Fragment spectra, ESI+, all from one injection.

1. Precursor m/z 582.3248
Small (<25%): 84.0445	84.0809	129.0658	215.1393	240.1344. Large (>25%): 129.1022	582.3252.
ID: Composition C26H44N7O8+; not identified further. Class: Polypeptides. Eluted at 0.7 min.
Peaks: 84.0445: C4H6NO+; 84.0809: C5H10N+; 129.0658: C5H9N2O2+; 129.1022: C6H13N2O+; 215.1393: C10H19N2O3+; 240.1344: C11H18N3O3+; 582.3252: C26H44N7O8+ (precursor)

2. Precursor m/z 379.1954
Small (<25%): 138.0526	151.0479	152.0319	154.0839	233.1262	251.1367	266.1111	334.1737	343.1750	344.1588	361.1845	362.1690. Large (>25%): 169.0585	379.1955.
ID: C16H28N4NaO5+; most likely C16H28N4O5 as [M+Na]+. No structure assigned. Eluted at 0.7 min.
Peaks: 138.0526: C5H9NNaO2+; 151.0479: C5H8N2NaO2+; 152.0319: C5H7NNaO3+; 154.0839: C6H13NNaO2+; 169.0585: C5H10N2NaO3+; 233.1262: C11H18N2NaO2+ (loss of C5H10N2O3); 251.1367: C11H20N2NaO3+ (loss of C5H8N2O2); 266.1111: C10H17N3NaO4+ (loss of C6H11NO); 334.1737: C15H25N3NaO4+ (loss of CH3NO); 361.1845: C16H26N4NaO4+ (loss of H2O); 362.1690: C16H25N3NaO5+ (loss of NH3); 379.1955: C16H28N4NaO5+ (precursor)

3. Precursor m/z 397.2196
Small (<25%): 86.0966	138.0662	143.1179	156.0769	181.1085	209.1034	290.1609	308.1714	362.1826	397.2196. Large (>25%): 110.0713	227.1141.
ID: C17H29N6O5+; most likely C17H28N6O5 as [M+H]+. No structure assigned. Class: Polypeptides. Eluted at 0.5 min.
Chance of each structure for C17H28N6O5 [M+H]+: 0.12 CC(C)CC(NC(=O)CN)C(=O)NC(Cc1cnc[nH]1)C(=O)NC(C)C(=O)O (in silico); 0.10 CCC(C)C(NC(=O)CN)C(=O)NC(Cc1cnc[nH]1)C(=O)NC(C)C(=O)O (in silico); 0.78 something else
Peaks: 86.0966: C5H12N+; 110.0713: C5H8N3+; 138.0662: C6H8N3O+; 143.1179: C7H15N2O+; 156.0769: C6H10N3O2+; 181.1085: C8H13N4O+; 209.1034: C9H13N4O2+ (loss of C8H16N2O3); 227.1141: C9H15N4O3+ (loss of C8H14N2O2); 290.1609: C14H20N5O2+ (loss of C3H9NO3); 308.1714: C14H22N5O3+ (loss of C3H7NO2); 362.1826: C17H24N5O4+ (loss of H2O + NH3); 397.2196: C17H29N6O5+ (precursor)

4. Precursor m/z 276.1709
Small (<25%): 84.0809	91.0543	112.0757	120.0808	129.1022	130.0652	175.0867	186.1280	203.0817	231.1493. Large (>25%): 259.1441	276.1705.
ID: Composition C15H22N3O2+; not identified further. Class: Carboxylic acids and derivatives. Eluted at 0.8 min.
Chance of each structure for C15H21N3O2 [M+H]+: 0.41 3-(4-aminobutyl)-6-benzylpiperazine-2,5-dione, NCCCCC1NC(=O)C(Cc2ccccc2)NC1=O; 0.59 something else
Peaks: 84.0809: C5H10N+ (loss of C10H12N2O2); 91.0543: C7H7+ (loss of C8H15N3O2); 112.0757: C6H10NO+ (loss of C9H12N2O); 120.0808: C8H10N+ (loss of C7H12N2O2); 129.1022: C6H13N2O+ (loss of C9H9NO); 130.0652: C9H8N+ (loss of C6H14N2O2); 175.0867: C10H11N2O+ (loss of C5H11NO); 186.1280: C13H16N+ (loss of C2H6N2O2); 203.0817: C11H11N2O2+ (loss of C4H11N); 231.1493: C14H19N2O+ (loss of CH3NO); 259.1441: C15H19N2O2+ (loss of NH3); 276.1705: C15H22N3O2+ (precursor)

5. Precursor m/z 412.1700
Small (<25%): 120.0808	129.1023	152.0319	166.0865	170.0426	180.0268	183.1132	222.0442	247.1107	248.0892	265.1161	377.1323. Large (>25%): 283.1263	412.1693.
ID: Composition C18H26N3O8+; not identified further. Possibly formed in the source. Eluted at 0.6 min.
Peaks: 120.0808: C8H10N+; 129.1023: C6H13N2O+; 166.0865: C9H12NO2+; 183.1132: C9H15N2O2+; 247.1107: C16H13N3+•; 412.1693: C18H26N3O8+ (precursor)

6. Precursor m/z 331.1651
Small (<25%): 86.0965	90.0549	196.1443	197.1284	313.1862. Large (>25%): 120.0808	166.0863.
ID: Composition C18H23N2O4+; not identified further. Class: Carboxylic acids and derivatives. Eluted at 0.6 min.
Peaks: 86.0965: C5H12N+; 90.0549: C3H8NO2+; 120.0808: C8H10N+; 166.0863: C9H12NO2+ (loss of C9H11NO2); 197.1284: C10H17N2O2+ (loss of C8H6O2)

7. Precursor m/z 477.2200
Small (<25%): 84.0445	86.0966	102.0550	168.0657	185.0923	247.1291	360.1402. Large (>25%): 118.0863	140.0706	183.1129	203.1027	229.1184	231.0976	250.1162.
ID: C19H33N4O10+; most likely C19H32N4O10 as [M+H]+. No structure assigned. Class: Polypeptides. Eluted at 0.7 min.
Chance of each structure for C19H32N4O10 [M+H]+: 0.16 CC(C)C(NC(=O)C(CCC(=O)O)NC(=O)C(CCC(=O)O)NC(=O)C(N)C(C)O)C(=O)O (in silico); 0.84 something else
Peaks: 84.0445: C4H6NO+; 86.0966: C5H12N+; 102.0550: C4H8NO2+; 118.0863: C5H12NO2+; 140.0706: C7H10NO2+; 168.0657: C8H10NO3+; 183.1129: C9H15N2O2+; 185.0923: C8H13N2O3+; 203.1027: C8H15N2O4+; 229.1184: C10H17N2O4+; 231.0976: C9H15N2O5+; 247.1291: C10H19N2O5+; 360.1402: C14H22N3O8+ (loss of C5H11NO2)

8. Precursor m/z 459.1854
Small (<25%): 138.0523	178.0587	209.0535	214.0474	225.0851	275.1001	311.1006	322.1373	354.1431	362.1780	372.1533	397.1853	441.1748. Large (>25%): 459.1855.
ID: C20H28N4NaO7+; most likely C20H28N4O7 as [M+Na]+. No structure assigned. Class: Polypeptides. Eluted at 0.7 min.
Peaks: 138.0523: C5H9NNaO2+; 178.0587: C6H9N3NaO2+; 209.0535: C7H10N2NaO4+; 214.0474: C10H9NNaO3+; 225.0851: C8H14N2NaO4+; 275.1001: C12H16N2NaO4+ (loss of C8H12N2O3); 311.1006: C15H16N2NaO4+ (loss of C5H12N2O3); 322.1373: C13H21N3NaO5+ (loss of C7H7NO2); 354.1431: C17H21N3NaO4+ (loss of C3H7NO3); 372.1533: C17H23N3NaO5+ (loss of C3H5NO2); 397.1853: C19H26N4NaO4+ (loss of CH2O3); 441.1748: C20H26N4NaO6+ (loss of H2O); 459.1855: C20H28N4NaO7+ (precursor)

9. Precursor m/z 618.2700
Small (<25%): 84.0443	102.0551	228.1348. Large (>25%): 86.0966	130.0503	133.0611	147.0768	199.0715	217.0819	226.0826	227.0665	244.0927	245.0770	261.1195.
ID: C24H40N7O12+; most likely C24H39N7O12 as [M+H]+. No structure assigned. Class: Polypeptides. Eluted at 0.6 min.
Peaks: 84.0443: C4H6NO+; 86.0966: C5H12N+; 102.0551: C4H8NO2+; 130.0503: C5H8NO3+; 133.0611: C4H9N2O3+; 147.0768: C5H11N2O3+; 199.0715: C8H11N2O4+; 217.0819: C8H13N2O5+; 226.0826: C9H12N3O4+; 227.0665: C9H11N2O5+; 228.1348: C10H18N3O3+; 244.0927: C9H14N3O5+; 245.0770: C9H13N2O6+; 261.1195: C9H17N4O5+

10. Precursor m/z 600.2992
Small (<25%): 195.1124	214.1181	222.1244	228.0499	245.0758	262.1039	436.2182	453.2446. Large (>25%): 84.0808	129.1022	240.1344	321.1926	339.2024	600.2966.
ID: C25H42N7O10+; most likely C25H41N7O10 as [M+H]+. No structure assigned. Class: Peptidomimetics. Eluted at 0.6 min.
Chance of each structure for C25H41N7O10 [M+H]+: 0.13 CC(C)C(NC(=O)C(CCCCN)NC(=O)C1CCC(=O)N1)C(=O)NC(CC(N)=O)C(=O)NC(CCC(=O)O)C(=O)O (in silico); 0.87 something else
Peaks: 84.0808: C5H10N+; 129.1022: C6H13N2O+; 195.1124: C10H15N2O2+; 214.1181: C9H16N3O3+; 222.1244: C11H16N3O2+; 228.0499: C9H10NO6+; 240.1344: C11H18N3O3+; 245.0758: C7H11N5O5+•; 321.1926: C16H25N4O3+; 600.2966: C25H42N7O10+ (precursor)

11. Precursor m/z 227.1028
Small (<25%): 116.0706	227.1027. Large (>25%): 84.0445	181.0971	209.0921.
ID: Composition C10H15N2O4+; not identified further. Class: Carboxylic acids and derivatives. Possibly formed in the source. Eluted at 0.6 min.
Peaks: 84.0445: C4H6NO+ (loss of C6H9NO3); 116.0706: C5H10NO2+ (loss of C5H5NO2); 181.0971: C9H13N2O2+ (loss of CH2O2); 209.0921: C10H13N2O3+ (loss of H2O); 227.1027: C10H15N2O4+ (precursor)

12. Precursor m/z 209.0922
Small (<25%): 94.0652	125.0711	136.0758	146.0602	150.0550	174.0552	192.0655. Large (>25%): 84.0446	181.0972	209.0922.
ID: Composition C10H13N2O3+; not identified further. Eluted at 0.6 min.
Peaks: 84.0446: C4H6NO+ (loss of C6H7NO2); 94.0652: C6H8N+ (loss of C4H5NO3); 125.0711: C6H9N2O+ (loss of C4H4O2); 136.0758: C8H10NO+ (loss of C2H3NO2); 146.0602: C9H8NO+ (loss of CH5NO2); 150.0550: C8H8NO2+ (loss of C2H5NO); 174.0552: C10H8NO2+ (loss of H2O + NH3); 181.0972: C9H13N2O2+ (loss of CO); 192.0655: C10H10NO3+ (loss of NH3); 209.0922: C10H13N2O3+ (precursor)

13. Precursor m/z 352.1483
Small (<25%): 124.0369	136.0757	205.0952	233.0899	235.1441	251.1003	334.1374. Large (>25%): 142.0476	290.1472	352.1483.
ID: C14H23N3NaO6+; most likely C14H23N3O6 as [M+Na]+. No structure assigned. Eluted at 0.8 min.
Peaks: 124.0369: C4H7NNaO2+; 136.0757: C8H10NO+; 142.0476: C4H9NNaO3+; 205.0952: C9H14N2NaO2+ (loss of C5H9NO4); 233.0899: C10H14N2NaO3+ (loss of C4H9NO3); 235.1441: C13H19N2O2+ (loss of CH4NNaO4); 251.1003: C10H16N2NaO4+ (loss of C4H7NO2); 290.1472: C13H21N3NaO3+ (loss of CH2O3); 334.1374: C14H21N3NaO5+ (loss of H2O); 352.1483: C14H23N3NaO6+ (precursor)

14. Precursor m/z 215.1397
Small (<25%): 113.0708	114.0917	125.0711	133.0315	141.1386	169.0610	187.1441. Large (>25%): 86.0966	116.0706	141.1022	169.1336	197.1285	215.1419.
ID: Composition C10H19N2O3+; not identified further. Possibly formed in the source. Eluted at 0.7 min.
Peaks: 86.0966: C5H12N+ (loss of C5H7NO3); 113.0708: C5H9N2O+ (loss of C5H10O2); 114.0917: C6H12NO+ (loss of C4H7NO2); 116.0706: C5H10NO2+ (loss of C5H9NO); 125.0711: C6H9N2O+ (loss of C4H10O2); 141.1022: C7H13N2O+ (loss of C3H6O2); 141.1386: C8H17N2+ (loss of C2H2O3); 169.1336: C9H17N2O+ (loss of CH2O2); 187.1441: C9H19N2O2+ (loss of CO); 197.1285: C10H17N2O2+ (loss of H2O)

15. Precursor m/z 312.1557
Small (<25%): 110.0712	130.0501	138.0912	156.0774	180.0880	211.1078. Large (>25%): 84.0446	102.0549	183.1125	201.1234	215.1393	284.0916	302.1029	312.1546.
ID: Composition C14H22N3O5+; not identified further. Another ion of the same compound would help confirm this. Eluted at 0.8 min.
Peaks: 84.0446: C4H6NO+; 102.0549: C4H8NO2+; 110.0712: C5H8N3+; 130.0501: C5H8NO3+ (loss of C9H14N2O2); 138.0912: C8H12NO+ (loss of C6H10N2O4); 156.0774: C6H10N3O2+ (loss of C8H12O3); 183.1125: C9H15N2O2+ (loss of C5H7NO3); 201.1234: C9H17N2O3+ (loss of C5H5NO2); 211.1078: C10H15N2O3+ (loss of C4H7NO2); 215.1393: C10H19N2O3+ (loss of C4H3NO2); 312.1546: C14H22N3O5+ (precursor)

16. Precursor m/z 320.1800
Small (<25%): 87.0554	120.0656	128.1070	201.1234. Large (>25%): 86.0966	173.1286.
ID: C13H26N3O6+; most likely C13H25N3O6 as [M+H]+. No structure assigned. Class: Polypeptides. Eluted at 0.5 min.
Chance of each structure for C13H25N3O6 [M+H]+: 0.43 Ser-Ile-Thr, CCC(C)C(NC(=O)C(N)CO)C(=O)NC(C(=O)O)C(C)O; 0.07 Ser-Leu-Thr, CC(C)CC(NC(=O)C(N)CO)C(=O)NC(C(=O)O)C(C)O; 0.50 something else
Peaks: 86.0966: C5H12N+; 87.0554: C3H7N2O+; 120.0656: C4H10NO3+; 128.1070: C7H14NO+ (loss of C6H12N2O5); 173.1286: C8H17N2O2+ (loss of C5H9NO4); 201.1234: C9H17N2O3+ (loss of C4H9NO3)

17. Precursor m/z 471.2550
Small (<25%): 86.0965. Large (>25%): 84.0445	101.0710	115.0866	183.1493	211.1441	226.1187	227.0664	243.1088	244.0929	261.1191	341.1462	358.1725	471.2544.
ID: C20H35N6O7+; most likely C20H34N6O7 as [M+H]+. No structure assigned. Class: Polypeptides. Eluted at 0.5 min.
Peaks: 84.0445: C4H6NO+; 86.0965: C5H12N+; 101.0710: C4H9N2O+; 115.0866: C5H11N2O+; 183.1493: C10H19N2O+; 211.1441: C11H19N2O2+; 226.1187: C10H16N3O3+; 227.0664: C9H11N2O5+; 243.1088: C9H15N4O4+; 244.0929: C9H14N3O5+; 261.1191: C9H17N4O5+; 341.1462: C14H21N4O6+ (loss of C6H14N2O); 358.1725: C14H24N5O6+ (loss of C6H11NO); 471.2544: C20H35N6O7+ (precursor)

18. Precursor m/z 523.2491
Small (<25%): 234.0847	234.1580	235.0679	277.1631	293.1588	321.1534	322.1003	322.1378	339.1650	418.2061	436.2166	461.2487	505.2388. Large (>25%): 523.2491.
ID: C21H36N6NaO8+; most likely C21H36N6O8 as [M+Na]+. No structure assigned. Class: Polypeptides. Eluted at 0.7 min.
Peaks: 234.0847: C9H13N3NaO3+; 234.1580: C11H21N3NaO+; 235.0679: C6H11N4O6+; 277.1631: C12H22N4NaO2+; 322.1378: C13H21N3NaO5+; 339.1650: C13H24N4NaO5+ (loss of C8H12N2O3); 418.2061: C18H29N5NaO5+ (loss of C3H7NO3); 436.2166: C18H31N5NaO6+ (loss of C3H5NO2); 461.2487: C20H34N6NaO5+ (loss of CH2O3); 505.2388: C21H34N6NaO7+ (loss of H2O); 523.2491: C21H36N6NaO8+ (precursor)

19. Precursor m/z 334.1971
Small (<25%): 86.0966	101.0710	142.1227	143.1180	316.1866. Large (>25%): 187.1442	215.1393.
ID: C14H28N3O6+; most likely C14H27N3O6 as [M+H]+. No structure assigned. Class: Polypeptides. Eluted at 0.6 min.
Chance of each structure for C14H27N3O6 [M+H]+: 0.19 Thr-Leu-Thr, CC(C)CC(NC(=O)C(N)C(C)O)C(=O)NC(C(=O)O)C(C)O; 0.11 Thr-Ile-Thr, CCC(C)C(NC(=O)C(N)C(C)O)C(=O)NC(C(=O)O)C(C)O; 0.70 something else
Peaks: 86.0966: C5H12N+; 101.0710: C4H9N2O+; 142.1227: C8H16NO+ (loss of C6H12N2O5); 143.1180: C7H15N2O+ (loss of C7H13NO5); 187.1442: C9H19N2O2+ (loss of C5H9NO4); 215.1393: C10H19N2O3+ (loss of C4H9NO3); 316.1866: C14H26N3O5+ (loss of H2O)

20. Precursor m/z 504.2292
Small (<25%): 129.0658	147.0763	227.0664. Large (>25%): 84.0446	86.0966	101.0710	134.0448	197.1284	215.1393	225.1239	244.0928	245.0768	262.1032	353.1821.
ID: C20H34N5O10+; most likely C20H33N5O10 as [M+H]+. No structure assigned. Class: Polypeptides. Eluted at 0.6 min.
Chance of each structure for C20H33N5O10 [M+H]+: 0.12 CC(C)CC(NC(=O)C(N)CCC(=O)O)C(=O)NC(CCC(N)=O)C(=O)NC(CC(=O)O)C(=O)O (in silico); 0.88 something else
Peaks: 84.0446: C4H6NO+; 86.0966: C5H12N+; 101.0710: C4H9N2O+; 129.0658: C5H9N2O2+; 134.0448: C4H8NO4+; 147.0763: C5H11N2O3+; 197.1284: C10H17N2O2+; 215.1393: C10H19N2O3+; 225.1239: C11H17N2O3+; 227.0664: C9H11N2O5+; 244.0928: C9H14N3O5+; 245.0768: C9H13N2O6+; 262.1032: C9H16N3O6+

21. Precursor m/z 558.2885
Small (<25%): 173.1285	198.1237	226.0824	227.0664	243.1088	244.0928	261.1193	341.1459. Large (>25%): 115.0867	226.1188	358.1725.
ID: C23H40N7O9+; most likely C23H39N7O9 as [M+H]+. No structure assigned. Class: Polypeptides. Eluted at 0.6 min.
Chance of each structure for C23H39N7O9 [M+H]+: 0.16 CC(C)CC(NC(=O)C(N)CO)C(=O)N1CCCC1C(=O)NC(CCC(N)=O)C(=O)NC(CC(N)=O)C(=O)O; 0.09 CCC(C)C(NC(=O)C(N)CO)C(=O)N1CCCC1C(=O)NC(CCC(N)=O)C(=O)NC(CC(N)=O)C(=O)O (in silico); 0.75 something else
Peaks: 115.0867: C5H11N2O+; 173.1285: C8H17N2O2+; 198.1237: C9H16N3O2+; 226.0824: C9H12N3O4+; 226.1188: C10H16N3O3+; 227.0664: C9H11N2O5+; 243.1088: C9H15N4O4+; 244.0928: C9H14N3O5+; 261.1193: C9H17N4O5+; 341.1459: C14H21N4O6+; 358.1725: C14H24N5O6+

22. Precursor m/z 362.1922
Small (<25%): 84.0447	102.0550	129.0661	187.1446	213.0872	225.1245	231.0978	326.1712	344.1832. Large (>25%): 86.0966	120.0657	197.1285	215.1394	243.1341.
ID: C15H28N3O7+; most likely C15H27N3O7 as [M+H]+. No structure assigned. Class: Polypeptides. Eluted at 0.6 min.
Chance of each structure for C15H27N3O7 [M+H]+: 0.25 Ile-Glu-Thr, CCC(C)C(N)C(=O)NC(CCC(=O)O)C(=O)NC(C(=O)O)C(C)O; 0.05 Leu-Glu-Thr, CC(C)CC(N)C(=O)NC(CCC(=O)O)C(=O)NC(C(=O)O)C(C)O; 0.70 something else
Peaks: 84.0447: C4H6NO+; 86.0966: C5H12N+; 102.0550: C4H8NO2+; 120.0657: C4H10NO3+; 129.0661: C5H9N2O2+; 187.1446: C9H19N2O2+ (loss of C6H9NO5); 197.1285: C10H17N2O2+ (loss of C5H11NO5); 213.0872: C9H13N2O4+ (loss of C6H15NO3); 215.1394: C10H19N2O3+ (loss of C5H9NO4); 231.0978: C9H15N2O5+ (loss of C6H13NO2); 243.1341: C11H19N2O4+ (loss of C4H9NO3); 326.1712: C15H24N3O5+ (loss of 2 H2O)

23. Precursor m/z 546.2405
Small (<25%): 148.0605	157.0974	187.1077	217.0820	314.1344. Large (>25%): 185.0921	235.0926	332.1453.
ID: C22H36N5O11+; most likely C22H35N5O11 as [M+H]+. No structure assigned. Class: Polypeptides. Eluted at 0.7 min.
Chance of each structure for C22H35N5O11 [M+H]+: 0.22 CC(C)C(NC(=O)C(N)CC(=O)O)C(=O)N1CCCC1C(=O)NC(CO)C(=O)NC(CCC(=O)O)C(=O)O (in silico); 0.78 something else
Peaks: 148.0605: C5H10NO4+; 157.0974: C7H13N2O2+; 185.0921: C8H13N2O3+; 187.1077: C8H15N2O3+; 217.0820: C8H13N2O5+; 235.0926: C8H15N2O6+; 314.1344: C13H20N3O6+; 332.1453: C13H22N3O7+

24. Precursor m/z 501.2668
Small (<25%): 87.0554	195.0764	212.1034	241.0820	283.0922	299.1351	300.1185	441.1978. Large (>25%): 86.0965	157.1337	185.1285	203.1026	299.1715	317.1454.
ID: C21H37N6O8+; most likely C21H36N6O8 as [M+H]+. No structure assigned. Class: Polypeptides. Eluted at 0.6 min.
Peaks: 86.0965: C5H12N+; 87.0554: C3H7N2O+; 157.1337: C8H17N2O+; 185.1285: C9H17N2O2+; 195.0764: C9H11N2O3+; 203.1026: C8H15N2O4+; 212.1034: C9H14N3O3+; 241.0820: C10H13N2O5+; 283.0922: C12H15N2O6+; 299.1351: C12H19N4O5+; 299.1715: C13H23N4O4+; 300.1185: C12H18N3O6+; 317.1454: C12H21N4O6+ (loss of C9H16N2O2); 441.1978: C19H29N4O8+ (loss of C2H8N2)

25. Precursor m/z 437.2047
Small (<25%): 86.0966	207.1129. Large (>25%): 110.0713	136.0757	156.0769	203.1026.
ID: C20H29N4O7+; most likely C20H28N4O7 as [M+H]+. No structure assigned. Class: Polypeptides. Eluted at 0.7 min.
Chance of each structure for C20H28N4O7 [M+H]+: 0.14 CC(NC(=O)C(N)Cc1ccc(O)cc1)C(=O)N1CCCC1C(=O)NC(CO)C(=O)O (in silico); 0.03 CC(N)C(=O)NC(Cc1ccc(O)cc1)C(=O)N1CCCC1C(=O)NC(CO)C(=O)O (in silico); 0.83 something else
Peaks: 86.0966: C5H12N+; 110.0713: C5H8N3+; 136.0757: C8H10NO+; 156.0769: C6H10N3O2+; 203.1026: C8H15N2O4+; 207.1129: C11H15N2O2+

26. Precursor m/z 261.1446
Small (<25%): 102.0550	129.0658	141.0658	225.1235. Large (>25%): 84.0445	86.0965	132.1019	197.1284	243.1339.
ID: C11H21N2O5+; most likely C11H20N2O5 as [M+H]+. No structure assigned. Class: Carboxylic acids and derivatives. Eluted at 0.8 min.
Chance of each structure for C11H20N2O5 [M+H]+: 0.50 Glu-Leu, CC(C)CC(NC(=O)C(N)CCC(=O)O)C(=O)O; 0.04 glutamylisoleucine, CCC(C)C(NC(=O)C(N)CCC(=O)O)C(=O)O; 0.46 something else
Peaks: 84.0445: C4H6NO+ (loss of C7H15NO4); 86.0965: C5H12N+ (loss of C6H9NO5); 102.0550: C4H8NO2+ (loss of C7H13NO3); 129.0658: C5H9N2O2+ (loss of C6H12O3); 132.1019: C6H14NO2+ (loss of C5H7NO3); 141.0658: C6H9N2O2+ (loss of C5H12O3); 197.1284: C10H17N2O2+ (loss of CH2O2 + H2O); 225.1235: C11H17N2O3+ (loss of 2 H2O); 243.1339: C11H19N2O4+ (loss of H2O)

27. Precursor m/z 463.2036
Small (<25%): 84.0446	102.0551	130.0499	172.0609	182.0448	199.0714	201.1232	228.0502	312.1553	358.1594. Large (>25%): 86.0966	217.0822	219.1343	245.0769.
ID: C18H31N4O10+; most likely C18H30N4O10 as [M+H]+. No structure assigned. Class: Polypeptides. Eluted at 0.7 min.
Chance of each structure for C18H30N4O10 [M+H]+: 0.06 CC(C)CC(NC(=O)C(CCC(=O)O)NC(=O)C(N)CC(=O)O)C(=O)NC(CO)C(=O)O (in silico); 0.04 CCC(C)C(NC(=O)C(CCC(=O)O)NC(=O)C(N)CC(=O)O)C(=O)NC(CO)C(=O)O (in silico); 0.90 something else
Peaks: 84.0446: C4H6NO+; 86.0966: C5H12N+; 102.0551: C4H8NO2+; 130.0499: C5H8NO3+; 172.0609: C7H10NO4+; 182.0448: C8H8NO4+; 199.0714: C8H11N2O4+; 201.1232: C9H17N2O3+; 217.0822: C8H13N2O5+; 219.1343: C9H19N2O4+; 228.0502: C9H10NO6+; 245.0769: C9H13N2O6+; 312.1553: C14H22N3O5+ (loss of C4H9NO5)

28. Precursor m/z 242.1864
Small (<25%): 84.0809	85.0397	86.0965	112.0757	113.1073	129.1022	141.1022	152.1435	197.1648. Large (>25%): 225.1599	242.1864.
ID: C12H24N3O2+; most likely C12H23N3O2 as [M+H]+. No structure assigned. Eluted at 0.6 min.
Chance of each structure for C12H23N3O2 [M+H]+: 0.40 3-(4-aminobutyl)-6-(2-methylpropyl)piperazine-2,5-dione, CC(C)CC1NC(=O)C(CCCCN)NC1=O; 0.10 3-(4-aminobutyl)-6-[(2S)-butan-2-yl]piperazine-2,5-dione, CCC(C)C1NC(=O)C(CCCCN)NC1=O (in silico); 0.50 something else
Peaks: 84.0809: C5H10N+ (loss of C7H14N2O2); 85.0397: C3H5N2O+ (loss of C9H19NO); 86.0965: C5H12N+ (loss of C7H12N2O2); 112.0757: C6H10NO+ (loss of C6H14N2O); 113.1073: C6H13N2+ (loss of C6H11NO2); 129.1022: C6H13N2O+ (loss of C6H11NO); 141.1022: C7H13N2O+ (loss of C5H11NO); 152.1435: C10H18N+ (loss of C2H6N2O2); 197.1648: C11H21N2O+ (loss of CH3NO); 225.1599: C12H21N2O2+ (loss of NH3); 242.1864: C12H24N3O2+ (precursor)

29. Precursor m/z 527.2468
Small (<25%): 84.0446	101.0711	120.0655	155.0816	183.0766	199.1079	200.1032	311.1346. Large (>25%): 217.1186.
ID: C22H35N6O9+; most likely C22H34N6O9 as [M+H]+. No structure assigned. Class: Polypeptides. Eluted at 0.5 min.
Chance of each structure for C22H34N6O9 [M+H]+: 0.18 CC(NC(=O)C1CCC(=O)N1)C(=O)NC(CCC(N)=O)C(=O)N1CCCC1C(=O)NC(C(=O)O)C(C)O (in silico); 0.82 something else
Peaks: 84.0446: C4H6NO+; 101.0711: C4H9N2O+; 120.0655: C4H10NO3+; 155.0816: C7H11N2O2+; 183.0766: C8H11N2O3+; 199.1079: C9H15N2O3+; 200.1032: C8H14N3O3+; 217.1186: C9H17N2O4+

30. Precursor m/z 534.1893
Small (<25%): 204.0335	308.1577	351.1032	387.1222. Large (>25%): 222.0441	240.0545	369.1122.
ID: Not annotated. Eluted at 0.6 min.

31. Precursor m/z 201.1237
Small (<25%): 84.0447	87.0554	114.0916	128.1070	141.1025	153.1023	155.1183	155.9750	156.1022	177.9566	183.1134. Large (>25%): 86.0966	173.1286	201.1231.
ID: Composition C9H17N2O3+; not identified further. Class: Carboxylic acids and derivatives. Eluted at 0.7 min.
Peaks: 84.0447: C4H6NO+ (loss of C5H11NO2); 86.0966: C5H12N+ (loss of C4H5NO3); 87.0554: C3H7N2O+ (loss of C6H10O2); 114.0916: C6H12NO+ (loss of C3H5NO2); 128.1070: C7H14NO+ (loss of C2H3NO2); 141.1025: C7H13N2O+ (loss of C2H4O2); 153.1023: C8H13N2O+ (loss of CH4O2); 155.1183: C8H15N2O+ (loss of CH2O2); 156.1022: C8H14NO2+ (loss of CH3NO); 173.1286: C8H17N2O2+ (loss of CO); 183.1134: C9H15N2O2+ (loss of H2O); 201.1231: C9H17N2O3+ (precursor)

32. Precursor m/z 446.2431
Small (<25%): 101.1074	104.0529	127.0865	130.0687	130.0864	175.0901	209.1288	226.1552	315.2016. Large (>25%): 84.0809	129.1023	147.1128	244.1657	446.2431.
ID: C19H36N5O5S+; most likely C19H35N5O5S as [M+H]+. No structure assigned. Eluted at 0.6 min.
Peaks: 84.0809: C5H10N+; 101.1074: C5H13N2+; 104.0529: C4H10NS+; 127.0865: C6H11N2O+; 129.1023: C6H13N2O+; 130.0687: C6H12NS+; 130.0864: C6H12NO2+; 147.1128: C6H15N2O2+; 175.0901: C7H15N2OS+; 209.1288: C11H17N2O2+; 226.1552: C11H20N3O2+; 244.1657: C11H22N3O3+; 315.2016: C14H27N4O4+ (loss of C5H9NOS); 446.2431: C19H36N5O5S+ (precursor)

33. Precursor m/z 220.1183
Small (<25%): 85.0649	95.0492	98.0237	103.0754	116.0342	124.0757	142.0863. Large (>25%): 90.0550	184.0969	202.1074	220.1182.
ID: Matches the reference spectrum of pantothenic acid. Formula C9H17NO5, ion [M+H]+, structure CC(C)(CO)C(O)C(=O)NCCC(=O)O. Compound class: Organic oxygen compounds / Organooxygen compounds. Eluted at 0.6 min.
Peaks: 85.0649: C5H9O+ (loss of C4H9NO4); 90.0550: C3H8NO2+ (loss of C6H10O3); 95.0492: C6H7O+ (loss of C3H11NO4); 98.0237: C4H4NO2+ (loss of C5H14O3); 103.0754: C5H11O2+ from *C(O)C(C)(C)CO; 116.0342: C4H6NO3+ from *C(=O)NCCC(=O)O; 124.0757: C7H10NO+ (loss of C2H8O4); 142.0863: C7H12NO2+ (loss of C2H6O3); 184.0969: C9H14NO3+ (loss of 2 H2O); 202.1074: C9H16NO4+ (loss of H2O); 220.1182: C9H18NO5+ (precursor)

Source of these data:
Listed for the study as a whole: Pseudomonas, Bacillus
MS platform: Q Exactive
Sample: medium: LB; strain: 1606; time: 24 hours
Study: Pseud Bac timecourse
Accession: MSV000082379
